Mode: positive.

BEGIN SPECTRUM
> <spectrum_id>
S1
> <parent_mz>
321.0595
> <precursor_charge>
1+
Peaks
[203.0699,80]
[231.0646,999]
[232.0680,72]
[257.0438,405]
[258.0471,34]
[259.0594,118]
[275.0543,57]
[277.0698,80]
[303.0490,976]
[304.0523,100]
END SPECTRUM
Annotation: Likely formula C15H12O8 ([M+H]+, ion C15H13O8+). Class: Benzene and substituted derivatives. Confidence 0.99. Retention time: 210 s.
Peaks:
- 303.0490 C15H11O7+ loss of H2O
- 277.0698 C14H13O6+ loss of CO2
- 275.0543 C14H11O6+ loss of CH2O2
- 259.0594 C14H11O5+ loss of CH2O3
- 257.0438 C14H9O5+ loss of CH2O2 + H2O
- 231.0646 C13H11O4+ loss of C2H2O4
- 203.0699 C12H11O3+
Candidates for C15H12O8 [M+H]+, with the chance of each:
- 0.30 alternarian acid, COc1cc(O)c(C(=O)O)c(-c2c(C)cc(C(=O)O)oc2=O)c1
- 0.07 Alternatain B, COc1cc(O)c(C(=O)O)c(-c2cc(=O)oc(C(=O)O)c2C)c1
- 0.04 COc1cc(O)c(C(=O)O)c(-c2c(C)cc(=O)oc2C(=O)O)c1
- 0.04 COc1cc(O)cc(-c2c(C)cc(C(=O)O)oc2=O)c1C(=O)O
- 0.03 COc1cc(O)c2c(=O)oc(C(=O)O)c(C(C)=CC(=O)O)c2c1
- 0.52 other

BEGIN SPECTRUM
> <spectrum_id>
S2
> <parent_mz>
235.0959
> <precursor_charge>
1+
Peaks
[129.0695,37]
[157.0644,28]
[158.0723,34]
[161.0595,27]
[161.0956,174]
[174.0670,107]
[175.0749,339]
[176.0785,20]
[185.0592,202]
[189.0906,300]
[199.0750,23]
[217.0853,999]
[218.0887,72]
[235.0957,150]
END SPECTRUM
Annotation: The ion is C13H15O4+. Confidence 1.00. Retention time: 211 s.
Peaks:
- 235.0957 C13H15O4+ precursor
- 217.0853 C13H13O3+ loss of H2O
- 189.0906 C12H13O2+ loss of CH2O2
- 185.0592 C12H9O2+ loss of CH6O2
- 175.0749 C11H11O2+ loss of C2H4O2
- 174.0670 C11H10O2+•
- 161.0956 C11H13O+ loss of C2H2O3

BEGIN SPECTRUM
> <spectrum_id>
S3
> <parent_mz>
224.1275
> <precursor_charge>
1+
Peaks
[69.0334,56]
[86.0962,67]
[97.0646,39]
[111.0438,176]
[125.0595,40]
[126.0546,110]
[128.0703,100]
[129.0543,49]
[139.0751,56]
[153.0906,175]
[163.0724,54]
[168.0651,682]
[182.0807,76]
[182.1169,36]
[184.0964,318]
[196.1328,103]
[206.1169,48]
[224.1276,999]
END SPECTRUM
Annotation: The ion is C12H18NO3+. Confidence 1.00. Retention time: 212 s.
Peaks:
- 224.1276 C12H18NO3+ precursor
- 206.1169 C12H16NO2+ loss of H2O
- 196.1328 C11H18NO2+ loss of CO
- 184.0964 C9H14NO3+ loss of C3H4
- 182.1169 C10H16NO2+ loss of C2H2O
- 182.0807 C9H12NO3+ loss of C3H6
- 168.0651 C8H10NO3+ loss of C4H8
- 153.0906 C9H13O2+ loss of C3H5NO
- 139.0751 C8H11O2+ loss of C4H7NO
- 129.0543 C6H9O3+ loss of C6H9N
- 128.0703 C6H10NO2+ loss of C6H8O
- 126.0546 C6H8NO2+ loss of C6H10O
- 125.0595 C7H9O2+ loss of C5H9NO
- 111.0438 C6H7O2+
- 97.0646 C6H9O+
- 86.0962 C5H12N+
- 69.0334 C4H5O+

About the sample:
Organism or sample type: Alternaria
MS platform: Q Exactive
Study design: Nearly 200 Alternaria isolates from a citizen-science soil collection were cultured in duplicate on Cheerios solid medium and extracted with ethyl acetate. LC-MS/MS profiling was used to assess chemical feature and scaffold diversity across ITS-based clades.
Extract: ethyl acetate
Time: 3 weeks
Material: fungal culture extract
Method: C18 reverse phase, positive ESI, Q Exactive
Title: Chemical and Genetic Fungal Diversity
Repository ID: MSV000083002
